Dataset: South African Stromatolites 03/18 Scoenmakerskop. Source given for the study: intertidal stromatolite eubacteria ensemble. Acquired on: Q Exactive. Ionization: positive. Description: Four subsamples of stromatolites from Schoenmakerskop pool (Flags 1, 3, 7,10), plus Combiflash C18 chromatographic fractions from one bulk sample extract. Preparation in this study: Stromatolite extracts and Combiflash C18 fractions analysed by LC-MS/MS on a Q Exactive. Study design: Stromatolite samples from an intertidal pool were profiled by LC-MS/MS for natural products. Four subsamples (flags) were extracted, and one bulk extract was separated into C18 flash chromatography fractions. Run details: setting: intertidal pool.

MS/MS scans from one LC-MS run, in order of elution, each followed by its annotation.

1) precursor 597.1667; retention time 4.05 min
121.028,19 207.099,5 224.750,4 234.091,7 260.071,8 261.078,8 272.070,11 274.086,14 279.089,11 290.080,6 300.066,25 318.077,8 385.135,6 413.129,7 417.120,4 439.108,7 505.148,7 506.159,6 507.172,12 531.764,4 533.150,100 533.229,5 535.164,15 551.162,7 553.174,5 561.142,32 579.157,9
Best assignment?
Ion C23H24F3N8O8+; neutral C23H23F3N8O8, RDBE 15; structure open.
Peak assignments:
  121.028: C7H5O2+
  505.148: C21H22FN6O8+ (C2H2F2N2 lost)
  507.172: C21H22F3N8O4+ (C2H2O4 lost)
  533.150: C22H20F3N8O5+ (CH2O2 + H2O lost)
  551.162: C22H22F3N8O6+ (CH2O2 lost)
  561.142: C23H21F2N7O8+•
  579.157: C23H22F3N8O7+ (H2O lost)

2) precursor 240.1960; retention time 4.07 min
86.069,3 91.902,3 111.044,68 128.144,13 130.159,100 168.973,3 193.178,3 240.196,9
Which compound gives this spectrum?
Ion C14H26NO2+, likely [M+H]+ of C14H25NO2; structure open.
Ranked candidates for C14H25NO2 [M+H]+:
  45% [5-[(octylamino)methyl]furan-2-yl]methanol, CCCCCCCCNCc1ccc(CO)o1
  24% [5-[(dibutylamino)methyl]furan-2-yl]methanol, CCCCN(CCCC)Cc1ccc(CO)o1
  4% [5-[[bis(2-methylpropyl)amino]methyl]furan-2-yl]methanol, CC(C)CN(Cc1ccc(CO)o1)CC(C)C
  27% not listed
Peak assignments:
  111.044: C6H7O2+
  128.144: C8H18N+
  130.159: C8H20N+
  240.196: precursor

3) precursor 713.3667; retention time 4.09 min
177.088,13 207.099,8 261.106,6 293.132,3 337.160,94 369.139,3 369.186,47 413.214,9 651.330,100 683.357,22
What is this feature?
Not annotated.

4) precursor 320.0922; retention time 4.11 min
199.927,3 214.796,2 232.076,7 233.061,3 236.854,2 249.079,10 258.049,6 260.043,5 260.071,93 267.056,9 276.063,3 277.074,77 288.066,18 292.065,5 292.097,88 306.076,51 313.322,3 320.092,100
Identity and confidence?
Ion formula C19H14NO4+; adduct and structure open.
Peak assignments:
  232.076: C16H10NO+ (C3H4O3 lost)
  249.079: C16H11NO2+•
  260.071: C17H10NO2+ (C2H4O2 lost)
  277.074: C17H11NO3+•
  288.066: C18H10NO3+ (CH4O lost)
  292.097: C18H14NO3+ (CO lost)
  306.076: C18H12NO4+ (CH2 lost)
  320.092: precursor

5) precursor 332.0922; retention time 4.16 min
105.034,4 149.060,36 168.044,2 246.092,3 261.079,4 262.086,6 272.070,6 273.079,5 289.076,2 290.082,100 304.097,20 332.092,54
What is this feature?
Tentative composition C20H14NO4+.
Peak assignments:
  105.034: C7H5O+
  262.086: C17H12NO2+ (C3H2O2 lost)
  272.070: C18H10NO2+ (C2H4O2 lost)
  290.082: C18H12NO3+ (C2H2O lost)
  304.097: C19H14NO3+ (CO lost)
  332.092: precursor

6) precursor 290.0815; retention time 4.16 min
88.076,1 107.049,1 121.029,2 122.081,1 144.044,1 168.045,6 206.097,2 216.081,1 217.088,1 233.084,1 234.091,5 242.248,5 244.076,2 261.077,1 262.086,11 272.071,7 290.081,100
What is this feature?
Ion formula C18H12NO3+; adduct and structure open.
Peak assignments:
  121.029: C7H5O2+
  144.044: C9H6NO+
  168.045: C11H6NO+
  206.097: C15H12N+ (C3O3 lost)
  216.081: C16H10N+ (C2H2O3 lost)
  234.091: C16H12NO+ (C2O2 lost)
  244.076: C17H10NO+ (CH2O2 lost)
  262.086: C17H12NO2+ (CO lost)
  272.071: C18H10NO2+ (H2O lost)
  290.081: precursor

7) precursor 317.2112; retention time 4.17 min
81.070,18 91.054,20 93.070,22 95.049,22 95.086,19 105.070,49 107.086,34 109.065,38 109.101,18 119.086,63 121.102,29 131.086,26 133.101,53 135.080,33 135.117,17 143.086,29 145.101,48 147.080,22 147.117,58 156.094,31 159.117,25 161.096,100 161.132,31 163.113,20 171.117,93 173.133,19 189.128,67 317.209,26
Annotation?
Ion C20H29O3+, likely [M+H]+ of C20H28O3; structure open.
Peak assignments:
  81.070: C6H9+
  91.054: C7H7+
  93.070: C7H9+
  95.049: C6H7O+
  95.086: C7H11+
  105.070: C8H9+
  107.086: C8H11+
  109.065: C7H9O+
  109.101: C8H13+
  119.086: C9H11+
  121.102: C9H13+
  131.086: C10H11+
  133.101: C10H13+
  135.080: C9H11O+
  135.117: C10H15+
  143.086: C11H11+
  145.101: C11H13+
  147.080: C10H11O+
  147.117: C11H15+
  156.094: C12H12+•
  159.117: C12H15+
  161.096: C11H13O+
  161.132: C12H17+
  163.113: C11H15O+
  171.117: C13H15+
  173.133: C13H17+
  189.128: C13H17O+
  317.209: precursor

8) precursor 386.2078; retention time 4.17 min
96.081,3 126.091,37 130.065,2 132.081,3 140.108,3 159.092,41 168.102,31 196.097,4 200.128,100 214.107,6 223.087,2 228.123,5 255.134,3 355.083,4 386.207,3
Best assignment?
Tentative composition C21H28N3O4+.
Peak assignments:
  126.091: C7H12NO+
  159.092: C10H11N2+
  168.102: C9H14NO2+
  196.097: C10H14NO3+
  200.128: C10H18NO3+
  214.107: C10H16NO4+
  228.123: C11H18NO4+
  386.207: precursor

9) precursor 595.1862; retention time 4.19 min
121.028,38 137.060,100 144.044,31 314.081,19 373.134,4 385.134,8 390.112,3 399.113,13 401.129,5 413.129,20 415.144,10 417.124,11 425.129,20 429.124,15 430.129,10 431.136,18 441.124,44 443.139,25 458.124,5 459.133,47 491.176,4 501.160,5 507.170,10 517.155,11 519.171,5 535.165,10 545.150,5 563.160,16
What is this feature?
Ion C37H27N2O6+, likely [M+H]+ of C37H26N2O6; structure open. Class: Indoles and derivatives.
Peak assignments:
  121.028: C7H5O2+
  137.060: C8H9O2+
  144.044: C9H6NO+
  314.081: C20H12NO3+
  373.134: C26H17N2O+
  385.134: C27H17N2O+
  399.113: C27H15N2O2+
  401.129: C27H17N2O2+
  413.129: C28H17N2O2+
  415.144: C28H19N2O2+
  417.124: C27H17N2O3+
  425.129: C29H17N2O2+
  429.124: C28H17N2O3+
  430.129: C25H20NO6+
  431.136: C25H21NO6+•
  441.124: C29H17N2O3+
  443.139: C29H19N2O3+
  459.133: C29H19N2O4+
  501.160: C35H21N2O2+ (C2H6O4 lost)
  507.170: C34H23N2O3+ (C3H4O3 lost)
  517.155: C35H21N2O3+ (C2H6O3 lost)
  519.171: C35H23N2O3+ (C2H4O3 lost)
  535.165: C35H23N2O4+ (C2H4O2 lost)
  545.150: C36H21N2O4+ (CH6O2 lost)
  563.160: C36H23N2O5+ (CH4O lost)

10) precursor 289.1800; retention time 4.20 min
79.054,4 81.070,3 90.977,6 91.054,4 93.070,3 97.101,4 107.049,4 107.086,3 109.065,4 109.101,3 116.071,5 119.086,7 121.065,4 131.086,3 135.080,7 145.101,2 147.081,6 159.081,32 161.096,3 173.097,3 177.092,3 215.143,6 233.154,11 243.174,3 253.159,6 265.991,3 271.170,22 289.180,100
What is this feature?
Ion formula C18H25O3+; adduct and structure open.
Peak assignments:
  79.054: C6H7+
  81.070: C6H9+
  91.054: C7H7+
  93.070: C7H9+
  97.101: C7H13+
  107.049: C7H7O+
  107.086: C8H11+
  109.065: C7H9O+
  109.101: C8H13+
  119.086: C9H11+
  121.065: C8H9O+
  131.086: C10H11+
  135.080: C9H11O+
  145.101: C11H13+
  147.081: C10H11O+
  159.081: C11H11O+
  161.096: C11H13O+
  173.097: C12H13O+
  177.092: C11H13O2+
  215.143: C15H19O+ (C3H6O2 lost)
  233.154: C15H21O2+ (C3H4O lost)
  243.174: C17H23O+ (CH2O2 lost)
  253.159: C18H21O+ (2 H2O lost)
  271.170: C18H23O2+ (H2O lost)
  289.180: precursor

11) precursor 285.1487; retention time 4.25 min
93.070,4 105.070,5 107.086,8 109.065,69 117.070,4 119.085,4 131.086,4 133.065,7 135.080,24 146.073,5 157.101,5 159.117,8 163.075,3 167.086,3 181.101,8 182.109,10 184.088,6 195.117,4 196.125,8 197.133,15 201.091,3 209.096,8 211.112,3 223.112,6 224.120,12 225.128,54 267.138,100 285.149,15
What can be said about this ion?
Ion formula C18H21O3+; adduct and structure open.
Peak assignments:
  105.070: C8H9+
  107.086: C8H11+
  109.065: C7H9O+
  133.065: C9H9O+
  135.080: C9H11O+
  157.101: C12H13+
  159.117: C12H15+
  181.101: C14H13+
  182.109: C14H14+•
  197.133: C15H17+ (C3H4O3 lost)
  209.096: C15H13O+ (C3H8O2 lost)
  223.112: C16H15O+ (C2H6O2 lost)
  224.120: C16H16O+•
  225.128: C16H17O+ (C2H4O2 lost)
  267.138: C18H19O2+ (H2O lost)
  285.149: precursor

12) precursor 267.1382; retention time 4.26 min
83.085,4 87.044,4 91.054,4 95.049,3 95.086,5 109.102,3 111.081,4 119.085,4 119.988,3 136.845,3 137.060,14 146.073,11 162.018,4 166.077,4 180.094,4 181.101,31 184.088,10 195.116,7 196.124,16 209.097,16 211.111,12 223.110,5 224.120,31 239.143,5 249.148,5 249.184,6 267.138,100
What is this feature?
Ion formula C18H19O2+; adduct and structure open.
Peak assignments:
  83.085: C6H11+
  87.044: C4H7O2+
  91.054: C7H7+
  95.049: C6H7O+
  95.086: C7H11+
  109.102: C8H13+
  111.081: C7H11O+
  119.085: C9H11+
  137.060: C8H9O2+
  146.073: C10H10O+•
  166.077: C13H10+•
  180.094: C14H12+•
  181.101: C14H13+ (C4H6O2 lost)
  184.088: C13H12O+•
  196.124: C15H16+•
  209.097: C15H13O+ (C3H6O lost)
  211.111: C15H15O+ (C3H4O lost)
  224.120: C16H16O+•
  239.143: C17H19O+ (CO lost)
  267.138: precursor

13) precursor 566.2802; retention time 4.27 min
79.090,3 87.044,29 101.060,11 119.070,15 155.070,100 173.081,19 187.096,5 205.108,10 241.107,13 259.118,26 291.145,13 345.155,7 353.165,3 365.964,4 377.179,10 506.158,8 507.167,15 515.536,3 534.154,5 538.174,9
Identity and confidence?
Ion C25H44NO13+, likely [M+NH4]+ of C25H40O13; structure open. Class: Carboxylic acids and derivatives.
Ranked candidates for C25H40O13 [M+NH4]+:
  16% COC(=O)CC(C)OC(=O)CC(C)OC(=O)CC(C)OC(=O)CC(C)OC(=O)CC(C)OC(=O)CC(C)O (in silico)
  84% not listed
Peak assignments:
  87.044: C4H7O2+
  101.060: C5H9O2+
  119.070: C5H11O3+
  155.070: C8H11O3+
  173.081: C8H13O4+
  205.108: C9H17O5+
  241.107: C12H17O5+
  259.118: C12H19O6+
  291.145: C13H23O7+
  345.155: C16H25O8+

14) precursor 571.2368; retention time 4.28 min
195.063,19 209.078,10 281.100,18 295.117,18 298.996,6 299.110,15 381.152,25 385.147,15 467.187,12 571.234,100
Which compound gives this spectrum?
Ion C25H40NaO13+, likely [M+Na]+ of C25H40O13; structure open. Class: Carboxylic acids and derivatives.
Ranked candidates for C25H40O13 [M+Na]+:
  18% COC(=O)CC(C)OC(=O)CC(C)OC(=O)CC(C)OC(=O)CC(C)OC(=O)CC(C)OC(=O)CC(C)O (in silico)
  4% CCC(O)C(=O)OC(CC)C(=O)OC(CC)C(=O)OC(CC)C(=O)OC(CC)C(=O)OC(CC)C(=O)OC
  78% not listed
Peak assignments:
  195.063: C8H12NaO4+
  209.078: C9H14NaO4+
  281.100: C12H18NaO6+
  295.117: C13H20NaO6+
  299.110: C12H20NaO7+
  381.152: C17H26NaO8+
  385.147: C16H26NaO9+
  571.234: precursor

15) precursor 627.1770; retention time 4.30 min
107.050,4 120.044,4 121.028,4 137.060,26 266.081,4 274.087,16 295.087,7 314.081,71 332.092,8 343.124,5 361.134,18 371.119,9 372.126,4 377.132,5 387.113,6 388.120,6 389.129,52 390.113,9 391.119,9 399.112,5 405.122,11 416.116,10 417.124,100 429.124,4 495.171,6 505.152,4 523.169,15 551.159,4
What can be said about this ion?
No annotation.

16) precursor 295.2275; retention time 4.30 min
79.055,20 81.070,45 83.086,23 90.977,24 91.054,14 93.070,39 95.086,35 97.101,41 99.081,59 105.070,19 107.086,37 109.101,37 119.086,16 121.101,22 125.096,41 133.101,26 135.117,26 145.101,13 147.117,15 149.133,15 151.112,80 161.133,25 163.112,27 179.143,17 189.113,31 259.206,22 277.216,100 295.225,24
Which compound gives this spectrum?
Ion formula C18H31O3+; adduct and structure open.
Peak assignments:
  79.055: C6H7+
  81.070: C6H9+
  83.086: C6H11+
  91.054: C7H7+
  93.070: C7H9+
  95.086: C7H11+
  97.101: C7H13+
  99.081: C6H11O+
  105.070: C8H9+
  107.086: C8H11+
  109.101: C8H13+
  119.086: C9H11+
  121.101: C9H13+
  125.096: C8H13O+
  133.101: C10H13+
  135.117: C10H15+
  145.101: C11H13+
  147.117: C11H15+
  149.133: C11H17+
  151.112: C10H15O+
  161.133: C12H17+
  163.112: C11H15O+
  179.143: C12H19O+
  259.206: C18H27O+ (2 H2O lost)
  277.216: C18H29O2+ (H2O lost)
  295.225: precursor

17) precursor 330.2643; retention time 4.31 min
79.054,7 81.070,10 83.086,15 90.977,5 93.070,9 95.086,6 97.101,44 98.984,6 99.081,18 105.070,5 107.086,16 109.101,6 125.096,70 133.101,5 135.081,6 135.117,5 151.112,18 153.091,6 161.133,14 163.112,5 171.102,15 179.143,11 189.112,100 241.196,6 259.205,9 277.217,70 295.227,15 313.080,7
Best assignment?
Ion formula C18H36NO4+; adduct and structure open. Class: Fatty Acyls.
Peak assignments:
  79.054: C6H7+
  81.070: C6H9+
  83.086: C6H11+
  93.070: C7H9+
  95.086: C7H11+
  97.101: C7H13+
  99.081: C6H11O+
  105.070: C8H9+
  107.086: C8H11+
  109.101: C8H13+
  125.096: C8H13O+
  133.101: C10H13+
  135.081: C9H11O+
  135.117: C10H15+
  151.112: C10H15O+
  153.091: C9H13O2+
  161.133: C12H17+
  163.112: C11H15O+
  171.102: C9H15O3+
  179.143: C12H19O+
  189.112: C9H17O4+
  241.196: C18H25+ (H11NO4 lost)
  259.205: C18H27O+ (H9NO3 lost)
  277.217: C18H29O2+ (2 H2O + NH3 lost)
  295.227: C18H31O3+ (H2O + NH3 lost)

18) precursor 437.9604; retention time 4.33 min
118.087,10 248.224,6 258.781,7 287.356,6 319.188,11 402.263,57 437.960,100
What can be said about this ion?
Unassigned.

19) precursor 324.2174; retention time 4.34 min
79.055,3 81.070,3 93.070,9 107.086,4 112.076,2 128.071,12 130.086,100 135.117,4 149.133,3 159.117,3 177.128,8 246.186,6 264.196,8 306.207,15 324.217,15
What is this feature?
Ion formula C18H30NO4+; adduct and structure open.
Peak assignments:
  93.070: C7H9+
  107.086: C8H11+
  128.071: C6H10NO2+
  130.086: C6H12NO2+
  177.128: C12H17O+
  246.186: C16H24NO+ (C2H6O3 lost)
  264.196: C16H26NO2+ (C2H4O2 lost)
  306.207: C18H28NO3+ (H2O lost)
  324.217: precursor

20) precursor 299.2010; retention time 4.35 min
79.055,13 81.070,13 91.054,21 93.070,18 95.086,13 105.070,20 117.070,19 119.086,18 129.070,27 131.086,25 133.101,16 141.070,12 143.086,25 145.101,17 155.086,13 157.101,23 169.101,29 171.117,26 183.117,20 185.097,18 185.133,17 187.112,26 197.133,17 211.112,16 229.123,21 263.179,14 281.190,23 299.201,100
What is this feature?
Ion formula C20H27O2+; adduct and structure open.
Peak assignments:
  79.055: C6H7+
  81.070: C6H9+
  91.054: C7H7+
  93.070: C7H9+
  95.086: C7H11+
  105.070: C8H9+
  117.070: C9H9+
  119.086: C9H11+
  129.070: C10H9+
  131.086: C10H11+
  133.101: C10H13+
  141.070: C11H9+
  143.086: C11H11+
  145.101: C11H13+
  155.086: C12H11+
  157.101: C12H13+
  169.101: C13H13+
  171.117: C13H15+
  183.117: C14H15+
  185.097: C13H13O+
  185.133: C14H17+
  187.112: C13H15O+
  197.133: C15H17+
  211.112: C15H15O+ (C5H12O lost)
  229.123: C15H17O2+ (C5H10 lost)
  263.179: C20H23+ (2 H2O lost)
  281.190: C20H25O+ (H2O lost)
  299.201: precursor
